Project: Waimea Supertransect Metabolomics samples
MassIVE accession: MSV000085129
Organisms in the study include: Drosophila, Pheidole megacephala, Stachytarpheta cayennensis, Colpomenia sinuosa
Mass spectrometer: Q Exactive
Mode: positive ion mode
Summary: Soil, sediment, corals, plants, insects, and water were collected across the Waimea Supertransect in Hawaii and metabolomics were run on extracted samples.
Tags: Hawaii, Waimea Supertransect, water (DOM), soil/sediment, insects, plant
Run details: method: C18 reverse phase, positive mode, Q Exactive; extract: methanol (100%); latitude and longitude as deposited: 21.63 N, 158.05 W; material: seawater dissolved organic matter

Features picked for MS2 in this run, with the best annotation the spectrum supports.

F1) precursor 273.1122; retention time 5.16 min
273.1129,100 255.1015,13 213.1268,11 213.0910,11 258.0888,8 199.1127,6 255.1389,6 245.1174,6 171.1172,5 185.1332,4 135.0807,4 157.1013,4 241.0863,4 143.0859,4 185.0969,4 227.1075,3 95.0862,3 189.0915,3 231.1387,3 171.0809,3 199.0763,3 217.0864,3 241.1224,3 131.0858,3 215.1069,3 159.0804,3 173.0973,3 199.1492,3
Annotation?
The ion is C16H17O4+. (p = 1.00).
Peaks: 95.0862 C7H11+; 131.0858 C10H11+; 135.0807 C9H11O+; 143.0859 C11H11+; 157.1013 C12H13+; 159.0804 C11H11O+; 171.0809 C12H11O+; 171.1172 C13H15+; 173.0973 C12H13O+; 185.0969 C13H13O+ loss of C3H4O3; 185.1332 C14H17+ loss of C2O4; 189.0915 C12H13O2+ loss of C4H4O2; 199.0763 C13H11O2+ loss of C3H6O2; 199.1127 C14H15O+ loss of C2H2O3; 213.0910 C14H13O2+ loss of C2H4O2; 215.1069 C14H15O2+ loss of C2H2O2; 217.0864 C13H13O3+ loss of C3H4O; 227.1075 C15H15O2+ loss of CH2O2; 241.0863 C15H13O3+ loss of CH4O; 245.1174 C15H17O3+ loss of CO; 255.1015 C16H15O3+ loss of H2O; 258.0888 C15H14O4+•; 273.1129 precursor

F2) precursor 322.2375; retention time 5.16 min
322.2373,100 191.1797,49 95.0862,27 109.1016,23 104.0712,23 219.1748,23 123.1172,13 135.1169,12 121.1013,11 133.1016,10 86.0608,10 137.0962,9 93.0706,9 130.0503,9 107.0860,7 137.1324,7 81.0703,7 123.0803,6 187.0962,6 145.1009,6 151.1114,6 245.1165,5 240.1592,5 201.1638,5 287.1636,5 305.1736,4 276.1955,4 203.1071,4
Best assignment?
The ion is C19H32NO3+. (p = 1.00).
Peaks: 81.0703 C6H9+; 86.0608 C4H8NO+; 93.0706 C7H9+; 95.0862 C7H11+; 104.0712 C4H10NO2+; 107.0860 C8H11+; 109.1016 C8H13+; 121.1013 C9H13+; 123.0803 C8H11O+; 123.1172 C9H15+; 130.0503 C5H8NO3+; 133.1016 C10H13+; 135.1169 C10H15+; 137.0962 C9H13O+; 137.1324 C10H17+; 145.1009 C11H13+; 151.1114 C10H15O+; 191.1797 C14H23+; 201.1638 C15H21+; 219.1748 C15H23O+; 240.1592 C13H22NO3+ loss of C6H10; 276.1955 C17H26NO2+ loss of C2H6O; 322.2373 precursor

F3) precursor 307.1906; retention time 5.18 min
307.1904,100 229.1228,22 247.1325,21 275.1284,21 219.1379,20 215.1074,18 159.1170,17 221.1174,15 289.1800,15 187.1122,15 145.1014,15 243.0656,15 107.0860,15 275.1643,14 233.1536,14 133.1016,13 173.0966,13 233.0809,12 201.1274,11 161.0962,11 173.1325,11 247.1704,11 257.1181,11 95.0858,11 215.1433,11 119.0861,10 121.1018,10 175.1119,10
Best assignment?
The ion is C18H27O4+. (p = 0.91).
Peaks: 95.0858 C7H11+; 107.0860 C8H11+; 119.0861 C9H11+; 121.1018 C9H13+; 133.1016 C10H13+; 145.1014 C11H13+; 159.1170 C12H15+; 161.0962 C11H13O+; 173.0966 C12H13O+; 173.1325 C13H17+; 175.1119 C12H15O+; 187.1122 C13H15O+; 201.1274 C14H17O+; 215.1433 C15H19O+ loss of C3H8O3; 219.1379 C14H19O2+ loss of C4H8O2; 221.1174 C13H17O3+ loss of C5H10O; 229.1228 C15H17O2+ loss of C3H10O2; 233.1536 C15H21O2+ loss of C3H6O2; 247.1325 C15H19O3+ loss of C3H8O; 247.1704 C16H23O2+ loss of C2H4O2; 275.1643 C17H23O3+ loss of CH4O; 289.1800 C18H25O3+ loss of H2O; 307.1904 precursor

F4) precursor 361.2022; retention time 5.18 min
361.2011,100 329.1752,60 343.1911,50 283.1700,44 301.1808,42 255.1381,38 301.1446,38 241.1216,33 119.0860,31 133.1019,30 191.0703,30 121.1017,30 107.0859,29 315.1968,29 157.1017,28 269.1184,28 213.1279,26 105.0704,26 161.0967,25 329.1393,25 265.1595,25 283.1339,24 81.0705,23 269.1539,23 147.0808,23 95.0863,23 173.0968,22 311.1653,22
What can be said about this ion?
The ion is C21H29O5+. (p = 1.00).
Peaks: 81.0705 C6H9+; 95.0863 C7H11+; 105.0704 C8H9+; 107.0859 C8H11+; 119.0860 C9H11+; 121.1017 C9H13+; 133.1019 C10H13+; 147.0808 C10H11O+; 157.1017 C12H13+; 161.0967 C11H13O+; 173.0968 C12H13O+; 191.0703 C11H11O3+; 213.1279 C15H17O+; 241.1216 C16H17O2+; 255.1381 C17H19O2+; 265.1595 C19H21O+ loss of C2H8O4; 269.1539 C18H21O2+ loss of C3H8O3; 283.1339 C18H19O3+ loss of C3H10O2; 283.1700 C19H23O2+ loss of C2H6O3; 301.1446 C18H21O4+ loss of C3H8O; 301.1808 C19H25O3+ loss of C2H4O2; 311.1653 C20H23O3+ loss of CH6O2; 315.1968 C20H27O3+ loss of CH2O2; 329.1752 C20H25O4+ loss of CH4O; 343.1911 C21H27O4+ loss of H2O; 361.2011 precursor

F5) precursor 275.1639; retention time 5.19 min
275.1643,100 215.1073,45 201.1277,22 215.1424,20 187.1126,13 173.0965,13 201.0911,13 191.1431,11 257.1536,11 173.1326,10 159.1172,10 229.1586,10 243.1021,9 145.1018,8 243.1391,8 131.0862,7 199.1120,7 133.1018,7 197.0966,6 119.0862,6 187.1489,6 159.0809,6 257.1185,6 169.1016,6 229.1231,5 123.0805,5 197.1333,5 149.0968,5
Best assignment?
The ion is C17H23O3+. (p = 1.00).
Peaks: 119.0862 C9H11+; 123.0805 C8H11O+; 131.0862 C10H11+; 133.1018 C10H13+; 145.1018 C11H13+; 149.0968 C10H13O+; 159.0809 C11H11O+; 159.1172 C12H15+; 169.1016 C13H13+; 173.0965 C12H13O+; 173.1326 C13H17+; 187.1126 C13H15O+ loss of C4H8O2; 187.1489 C14H19+ loss of C3H4O3; 191.1431 C13H19O+ loss of C4H4O2; 197.0966 C14H13O+ loss of C3H10O2; 197.1333 C15H17+ loss of C2H6O3; 199.1120 C14H15O+ loss of C3H8O2; 201.0911 C13H13O2+ loss of C4H10O; 201.1277 C14H17O+ loss of C3H6O2; 215.1073 C14H15O2+ loss of C3H8O; 215.1424 C15H19O+ loss of C2H4O2; 229.1231 C15H17O2+ loss of C2H6O; 229.1586 C16H21O+ loss of CH2O2; 243.1391 C16H19O2+ loss of CH4O; 257.1536 C17H21O2+ loss of H2O; 275.1643 precursor

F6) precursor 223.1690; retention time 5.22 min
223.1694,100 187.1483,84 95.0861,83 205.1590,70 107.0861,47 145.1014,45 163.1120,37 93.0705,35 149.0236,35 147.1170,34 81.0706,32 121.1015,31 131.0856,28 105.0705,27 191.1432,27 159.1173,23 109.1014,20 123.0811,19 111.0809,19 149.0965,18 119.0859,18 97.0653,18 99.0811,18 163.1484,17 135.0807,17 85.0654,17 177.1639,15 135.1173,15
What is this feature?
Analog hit: 5-hydroxyculmorin | CC1(C)C(O)CCC2(C)C3C(O)CC2(C)C(O)C31 | [M+H-H2O]+ | delta -14.0157 | -CH2. Ion formula C14H23O2+. The formula is firmer than the structure.
Peaks: 81.0706 C6H9+; 85.0654 C5H9O+; 93.0705 C7H9+; 95.0861 C7H11+; 97.0653 C6H9O+; 99.0811 C6H11O+; 105.0705 C8H9+; 107.0861 C8H11+; 109.1014 C8H13+; 111.0809 C7H11O+; 119.0859 C9H11+; 121.1015 C9H13+; 123.0811 C8H11O+; 135.0807 C9H11O+ loss of C5H12O; 135.1173 C10H15+ loss of C4H8O2; 145.1014 C11H13+ loss of C3H10O2; 147.1170 C11H15+ loss of C3H8O2; 149.0965 C10H13O+ loss of C4H10O; 159.1173 C12H15+ loss of C2H8O2; 163.1120 C11H15O+ loss of C3H8O; 163.1484 C12H19+ loss of C2H4O2; 177.1639 C13H21+ loss of CH2O2; 187.1483 C14H19+ loss of 2 H2O; 205.1590 C14H21O+ loss of H2O; 223.1694 precursor

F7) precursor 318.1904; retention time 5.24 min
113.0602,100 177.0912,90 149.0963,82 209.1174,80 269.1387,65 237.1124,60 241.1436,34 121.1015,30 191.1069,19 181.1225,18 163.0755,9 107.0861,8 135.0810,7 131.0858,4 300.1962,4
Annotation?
C15H28NO6+; most likely C15H24O6 as [M+NH4]+. No structure assigned. (p = 1.00).
Peaks: 107.0861 C8H11+; 113.0602 C6H9O2+; 121.1015 C9H13+; 131.0858 C10H11+; 135.0810 C9H11O+; 149.0963 C10H13O+; 163.0755 C10H11O2+; 181.1225 C11H17O2+; 191.1069 C12H15O2+; 209.1174 C12H17O3+; 237.1124 C13H17O4+ loss of C2H11NO2; 241.1436 C13H21O4+ loss of C2H7NO2; 269.1387 C14H21O5+ loss of CH7NO

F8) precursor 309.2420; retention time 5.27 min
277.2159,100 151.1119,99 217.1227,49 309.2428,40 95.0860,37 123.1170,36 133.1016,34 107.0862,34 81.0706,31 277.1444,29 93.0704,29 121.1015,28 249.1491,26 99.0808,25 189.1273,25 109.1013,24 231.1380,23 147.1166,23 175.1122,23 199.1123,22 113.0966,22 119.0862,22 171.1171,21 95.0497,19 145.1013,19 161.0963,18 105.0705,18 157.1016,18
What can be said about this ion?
The ion is C19H33O3+. (p = 0.93).
Peaks: 81.0706 C6H9+; 93.0704 C7H9+; 95.0497 C6H7O+; 95.0860 C7H11+; 99.0808 C6H11O+; 105.0705 C8H9+; 107.0862 C8H11+; 109.1013 C8H13+; 113.0966 C7H13O+; 119.0862 C9H11+; 121.1015 C9H13+; 123.1170 C9H15+; 133.1016 C10H13+; 145.1013 C11H13+; 147.1166 C11H15+; 151.1119 C10H15O+; 157.1016 C12H13+; 161.0963 C11H13O+; 277.2159 C18H29O2+ loss of CH4O; 309.2428 precursor

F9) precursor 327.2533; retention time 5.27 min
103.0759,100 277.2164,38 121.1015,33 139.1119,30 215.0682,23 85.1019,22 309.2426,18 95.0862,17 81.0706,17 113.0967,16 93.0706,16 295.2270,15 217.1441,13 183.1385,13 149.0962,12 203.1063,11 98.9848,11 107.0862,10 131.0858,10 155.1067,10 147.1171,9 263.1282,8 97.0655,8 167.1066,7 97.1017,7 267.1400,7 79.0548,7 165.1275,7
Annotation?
C19H35O4+; most likely C19H34O4 as [M+H]+. No structure assigned. Likely class: Fatty Acyls. (p = 0.90).
Peaks: 79.0548 C6H7+; 81.0706 C6H9+; 85.1019 C6H13+; 93.0706 C7H9+; 95.0862 C7H11+; 97.0655 C6H9O+; 97.1017 C7H13+; 103.0759 C5H11O2+; 107.0862 C8H11+; 113.0967 C7H13O+; 121.1015 C9H13+; 131.0858 C10H11+; 139.1119 C9H15O+; 147.1171 C11H15+; 149.0962 C10H13O+; 155.1067 C9H15O2+; 165.1275 C11H17O+; 167.1066 C10H15O2+; 183.1385 C11H19O2+; 217.1441 C11H21O4+; 277.2164 C18H29O2+ loss of CH6O2; 295.2270 C18H31O3+ loss of CH4O; 309.2426 C19H33O3+ loss of H2O

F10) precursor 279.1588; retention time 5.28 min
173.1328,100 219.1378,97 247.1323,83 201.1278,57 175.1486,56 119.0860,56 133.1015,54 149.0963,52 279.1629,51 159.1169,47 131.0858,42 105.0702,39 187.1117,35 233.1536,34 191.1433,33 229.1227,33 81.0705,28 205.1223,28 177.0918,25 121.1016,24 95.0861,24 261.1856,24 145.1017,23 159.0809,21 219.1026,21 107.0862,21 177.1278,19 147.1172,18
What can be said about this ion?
Unknown.

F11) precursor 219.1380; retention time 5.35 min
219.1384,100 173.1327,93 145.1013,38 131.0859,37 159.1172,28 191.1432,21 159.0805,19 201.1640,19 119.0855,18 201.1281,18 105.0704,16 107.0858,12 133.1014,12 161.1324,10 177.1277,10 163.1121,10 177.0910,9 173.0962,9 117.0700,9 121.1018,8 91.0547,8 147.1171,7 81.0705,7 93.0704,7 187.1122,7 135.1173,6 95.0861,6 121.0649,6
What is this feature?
The ion is C14H19O2+. (p = 1.00) Co-elutes with F10, which gives this ion as a fragment: possibly formed in the source.
Peaks: 81.0705 C6H9+; 91.0547 C7H7+; 93.0704 C7H9+; 95.0861 C7H11+; 105.0704 C8H9+; 107.0858 C8H11+; 117.0700 C9H9+; 119.0855 C9H11+; 121.0649 C8H9O+ loss of C6H10O; 121.1018 C9H13+ loss of C5H6O2; 131.0859 C10H11+ loss of C4H8O2; 133.1014 C10H13+ loss of C4H6O2; 135.1173 C10H15+ loss of C4H4O2; 145.1013 C11H13+ loss of C3H6O2; 147.1171 C11H15+ loss of C3H4O2; 159.0805 C11H11O+ loss of C3H8O; 159.1172 C12H15+ loss of C2H4O2; 161.1324 C12H17+ loss of C2H2O2; 163.1121 C11H15O+ loss of C3H4O; 173.0962 C12H13O+ loss of C2H6O; 173.1327 C13H17+ loss of CH2O2; 177.0910 C11H13O2+ loss of C3H6; 177.1277 C12H17O+ loss of C2H2O; 187.1122 C13H15O+ loss of CH4O; 191.1432 C13H19O+ loss of CO; 201.1281 C14H17O+ loss of H2O; 219.1384 precursor

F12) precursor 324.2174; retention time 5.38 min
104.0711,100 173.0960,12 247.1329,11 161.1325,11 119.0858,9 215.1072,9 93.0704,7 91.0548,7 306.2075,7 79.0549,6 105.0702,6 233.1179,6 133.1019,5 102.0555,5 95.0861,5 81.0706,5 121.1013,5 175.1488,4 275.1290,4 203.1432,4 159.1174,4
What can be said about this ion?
The ion is C18H30NO4+. (p = 1.00).
Peaks: 79.0549 C6H7+; 81.0706 C6H9+; 91.0548 C7H7+; 93.0704 C7H9+; 95.0861 C7H11+; 102.0555 C4H8NO2+; 104.0711 C4H10NO2+; 105.0702 C8H9+; 119.0858 C9H11+; 121.1013 C9H13+; 133.1019 C10H13+; 159.1174 C12H15+; 161.1325 C12H17+; 173.0960 C12H13O+; 175.1488 C13H19+; 203.1432 C14H19O+; 247.1329 C15H19O3+ loss of C3H11NO; 306.2075 C18H28NO3+ loss of H2O

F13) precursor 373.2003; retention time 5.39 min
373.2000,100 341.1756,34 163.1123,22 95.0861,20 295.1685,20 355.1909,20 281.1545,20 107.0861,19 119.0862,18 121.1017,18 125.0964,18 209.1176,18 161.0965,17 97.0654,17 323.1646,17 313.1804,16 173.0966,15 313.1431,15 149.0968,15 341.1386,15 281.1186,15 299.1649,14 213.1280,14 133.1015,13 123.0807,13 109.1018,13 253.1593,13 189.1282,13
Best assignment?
The ion is C22H29O5+. (p = 1.00).
Peaks: 95.0861 C7H11+; 97.0654 C6H9O+; 107.0861 C8H11+; 109.1018 C8H13+; 119.0862 C9H11+; 121.1017 C9H13+; 123.0807 C8H11O+; 125.0964 C8H13O+; 133.1015 C10H13+; 149.0968 C10H13O+; 161.0965 C11H13O+; 163.1123 C11H15O+; 173.0966 C12H13O+; 189.1282 C13H17O+; 209.1176 C12H17O3+; 213.1280 C15H17O+; 253.1593 C18H21O+; 281.1545 C19H21O2+ loss of C3H8O3; 295.1685 C20H23O2+ loss of C2H6O3; 299.1649 C19H23O3+ loss of C3H6O2; 313.1431 C19H21O4+ loss of C3H8O; 313.1804 C20H25O3+ loss of C2H4O2; 323.1646 C21H23O3+ loss of CH6O2; 341.1756 C21H25O4+ loss of CH4O; 355.1909 C22H27O4+ loss of H2O; 373.2000 precursor

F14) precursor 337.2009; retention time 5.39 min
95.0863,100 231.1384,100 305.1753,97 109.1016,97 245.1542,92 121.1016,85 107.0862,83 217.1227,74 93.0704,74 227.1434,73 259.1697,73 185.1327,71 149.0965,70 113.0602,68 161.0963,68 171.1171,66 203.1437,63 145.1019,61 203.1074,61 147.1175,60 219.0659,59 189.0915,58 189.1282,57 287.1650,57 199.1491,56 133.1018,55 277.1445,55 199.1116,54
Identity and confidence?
The ion is C19H29O5+. Another ion of the same compound would help confirm this. (p = 0.98).
Peaks: 93.0704 C7H9+; 95.0863 C7H11+; 107.0862 C8H11+; 109.1016 C8H13+; 113.0602 C6H9O2+; 121.1016 C9H13+; 133.1018 C10H13+; 145.1019 C11H13+; 147.1175 C11H15+; 149.0965 C10H13O+; 161.0963 C11H13O+; 171.1171 C13H15+; 185.1327 C14H17+; 189.0915 C12H13O2+; 189.1282 C13H17O+; 199.1491 C15H19+; 203.1074 C13H15O2+; 203.1437 C14H19O+; 217.1227 C14H17O2+; 227.1434 C16H19O+; 231.1384 C15H19O2+; 245.1542 C16H21O2+ loss of C3H8O3; 259.1697 C17H23O2+ loss of C2H6O3; 277.1445 C16H21O4+ loss of C3H8O; 287.1650 C18H23O3+ loss of CH6O2; 305.1753 C18H25O4+ loss of CH4O

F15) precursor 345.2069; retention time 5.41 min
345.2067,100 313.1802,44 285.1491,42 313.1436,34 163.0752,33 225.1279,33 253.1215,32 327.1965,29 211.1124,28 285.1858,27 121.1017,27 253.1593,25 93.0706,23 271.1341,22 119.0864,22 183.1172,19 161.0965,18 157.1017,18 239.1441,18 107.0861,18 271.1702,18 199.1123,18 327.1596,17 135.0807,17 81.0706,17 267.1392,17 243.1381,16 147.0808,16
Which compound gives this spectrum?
The ion is C21H29O4+. (p = 1.00).
Peaks: 81.0706 C6H9+; 93.0706 C7H9+; 107.0861 C8H11+; 119.0864 C9H11+; 121.1017 C9H13+; 135.0807 C9H11O+; 147.0808 C10H11O+; 157.1017 C12H13+; 161.0965 C11H13O+; 163.0752 C10H11O2+; 183.1172 C14H15+; 199.1123 C14H15O+; 211.1124 C15H15O+; 225.1279 C16H17O+; 239.1441 C17H19O+; 243.1381 C16H19O2+; 253.1593 C18H21O+ loss of C3H8O3; 267.1392 C18H19O2+ loss of C3H10O2; 271.1341 C17H19O3+ loss of C4H10O; 271.1702 C18H23O2+ loss of C3H6O2; 285.1491 C18H21O3+ loss of C3H8O; 285.1858 C19H25O2+ loss of C2H4O2; 313.1802 C20H25O3+ loss of CH4O; 327.1965 C21H27O3+ loss of H2O; 345.2067 precursor

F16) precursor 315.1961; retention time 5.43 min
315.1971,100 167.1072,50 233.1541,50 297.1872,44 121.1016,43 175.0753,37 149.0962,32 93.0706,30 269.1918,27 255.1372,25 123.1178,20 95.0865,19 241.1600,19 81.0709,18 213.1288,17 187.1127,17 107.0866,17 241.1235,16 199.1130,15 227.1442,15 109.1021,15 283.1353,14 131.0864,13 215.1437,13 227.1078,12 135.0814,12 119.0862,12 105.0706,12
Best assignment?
The ion is C20H27O3+. (p = 1.00).
Peaks: 81.0709 C6H9+; 93.0706 C7H9+; 95.0865 C7H11+; 105.0706 C8H9+; 107.0866 C8H11+; 109.1021 C8H13+; 119.0862 C9H11+; 121.1016 C9H13+; 123.1178 C9H15+; 131.0864 C10H11+; 135.0814 C9H11O+; 149.0962 C10H13O+; 167.1072 C10H15O2+; 175.0753 C11H11O2+; 187.1127 C13H15O+; 199.1130 C14H15O+; 213.1288 C15H17O+; 215.1437 C15H19O+; 227.1078 C15H15O2+ loss of C5H12O; 227.1442 C16H19O+ loss of C4H8O2; 233.1541 C15H21O2+ loss of C5H6O; 241.1235 C16H17O2+ loss of C4H10O; 241.1600 C17H21O+ loss of C3H6O2; 255.1372 C17H19O2+ loss of C3H8O; 269.1918 C19H25O+ loss of CH2O2; 297.1872 C20H25O2+ loss of H2O; 315.1971 precursor

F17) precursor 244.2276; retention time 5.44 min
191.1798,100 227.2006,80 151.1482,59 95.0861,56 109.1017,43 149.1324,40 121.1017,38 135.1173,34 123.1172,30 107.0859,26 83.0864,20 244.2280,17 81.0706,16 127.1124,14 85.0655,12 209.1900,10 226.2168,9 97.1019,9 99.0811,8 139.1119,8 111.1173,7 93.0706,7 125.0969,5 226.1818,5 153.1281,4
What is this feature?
The ion is C14H30NO2+. (p = 1.00).
Peaks: 81.0706 C6H9+; 83.0864 C6H11+; 85.0655 C5H9O+; 93.0706 C7H9+; 95.0861 C7H11+; 97.1019 C7H13+; 99.0811 C6H11O+; 107.0859 C8H11+; 109.1017 C8H13+; 111.1173 C8H15+; 121.1017 C9H13+; 123.1172 C9H15+; 125.0969 C8H13O+; 127.1124 C8H15O+; 149.1324 C11H17+ loss of C3H13NO2; 151.1482 C11H19+ loss of C3H11NO2; 191.1798 C14H23+ loss of 2 H2O + NH3; 209.1900 C14H25O+ loss of H2O + NH3; 226.2168 C14H28NO+ loss of H2O; 227.2006 C14H27O2+ loss of NH3; 244.2280 precursor

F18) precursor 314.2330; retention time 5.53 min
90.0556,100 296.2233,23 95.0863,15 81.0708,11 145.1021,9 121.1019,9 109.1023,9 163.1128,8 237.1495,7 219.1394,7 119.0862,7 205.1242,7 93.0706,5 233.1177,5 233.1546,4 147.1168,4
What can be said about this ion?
The ion is C17H32NO4+. Likely class: Carboxylic acids and derivatives. (p = 1.00).
Peaks: 81.0708 C6H9+; 90.0556 C3H8NO2+; 93.0706 C7H9+; 95.0863 C7H11+; 109.1023 C8H13+; 119.0862 C9H11+; 121.1019 C9H13+; 145.1021 C11H13+; 147.1168 C11H15+; 163.1128 C11H15O+; 219.1394 C14H19O2+ loss of C3H13NO2; 233.1546 C15H21O2+ loss of C2H11NO2; 237.1495 C14H21O3+ loss of C3H11NO; 296.2233 C17H30NO3+ loss of H2O

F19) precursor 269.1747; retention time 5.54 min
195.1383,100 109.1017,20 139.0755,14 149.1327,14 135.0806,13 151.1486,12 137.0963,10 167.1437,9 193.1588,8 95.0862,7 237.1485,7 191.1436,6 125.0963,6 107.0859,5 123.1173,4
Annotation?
C15H25O4+; most likely C15H24O4 as [M+H]+. No structure assigned. (p = 0.91).
Peaks: 95.0862 C7H11+; 107.0859 C8H11+; 109.1017 C8H13+; 123.1173 C9H15+; 125.0963 C8H13O+; 135.0806 C9H11O+; 137.0963 C9H13O+; 139.0755 C8H11O2+; 149.1327 C11H17+; 151.1486 C11H19+; 167.1437 C11H19O+; 191.1436 C13H19O+ loss of C2H6O3; 193.1588 C13H21O+ loss of C2H4O3; 195.1383 C12H19O2+ loss of C3H6O2; 237.1485 C14H21O3+ loss of CH4O

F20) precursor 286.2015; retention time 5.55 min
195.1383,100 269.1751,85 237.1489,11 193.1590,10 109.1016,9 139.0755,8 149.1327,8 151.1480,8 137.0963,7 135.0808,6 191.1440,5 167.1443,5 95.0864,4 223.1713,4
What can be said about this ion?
C15H28NO4+; most likely C15H24O4 as [M+NH4]+. No structure assigned. (p = 0.99).
Peaks: 95.0864 C7H11+; 109.1016 C8H13+; 135.0808 C9H11O+; 137.0963 C9H13O+; 139.0755 C8H11O2+; 149.1327 C11H17+; 151.1480 C11H19+; 167.1443 C11H19O+; 191.1440 C13H19O+ loss of C2H9NO3; 193.1590 C13H21O+ loss of C2H7NO3; 195.1383 C12H19O2+ loss of C3H9NO2; 223.1713 C14H23O2+ loss of CH5NO2; 237.1489 C14H21O3+ loss of CH7NO; 269.1751 C15H25O4+ loss of NH3

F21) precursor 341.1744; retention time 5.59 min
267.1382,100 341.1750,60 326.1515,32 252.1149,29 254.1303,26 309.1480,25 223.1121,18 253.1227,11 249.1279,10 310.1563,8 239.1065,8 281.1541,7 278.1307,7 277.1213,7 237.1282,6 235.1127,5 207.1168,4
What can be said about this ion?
The ion is C21H25O4+. (p = 0.99).
Peaks: 207.1168 C16H15+; 223.1121 C16H15O+; 235.1127 C17H15O+; 237.1282 C17H17O+; 239.1065 C16H15O2+; 249.1279 C18H17O+ loss of C3H8O3; 252.1149 C17H16O2+•; 253.1227 C17H17O2+ loss of C4H8O2; 254.1303 C17H18O2+•; 267.1382 C18H19O2+ loss of C3H6O2; 281.1541 C19H21O2+ loss of C2H4O2; 309.1480 C20H21O3+ loss of CH4O; 326.1515 C20H22O4+•; 341.1750 precursor

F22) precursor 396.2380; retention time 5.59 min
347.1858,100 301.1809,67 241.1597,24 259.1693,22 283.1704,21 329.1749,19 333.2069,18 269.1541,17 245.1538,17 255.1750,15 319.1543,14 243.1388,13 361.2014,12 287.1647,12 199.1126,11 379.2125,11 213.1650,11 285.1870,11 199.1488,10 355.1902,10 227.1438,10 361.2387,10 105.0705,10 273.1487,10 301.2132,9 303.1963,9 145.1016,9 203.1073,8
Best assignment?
C21H34NO6+; most likely C21H30O6 as [M+NH4]+. No structure assigned. (p = 0.93).
Peaks: 105.0705 C8H9+; 145.1016 C11H13+; 199.1126 C14H15O+; 199.1488 C15H19+; 203.1073 C13H15O2+; 213.1650 C16H21+; 245.1538 C16H21O2+; 255.1750 C18H23O+; 259.1693 C17H23O2+; 269.1541 C18H21O2+; 283.1704 C19H23O2+; 285.1870 C19H25O2+; 287.1647 C18H23O3+; 301.1809 C19H25O3+ loss of C2H9NO3; 303.1963 C19H27O3+ loss of C2H7NO3; 319.1543 C18H23O5+ loss of C3H11NO; 329.1749 C20H25O4+ loss of CH9NO2; 333.2069 C20H29O4+ loss of CH5NO2; 347.1858 C20H27O5+ loss of CH7NO; 361.2014 C21H29O5+ loss of H2O + NH3; 379.2125 C21H31O6+ loss of NH3
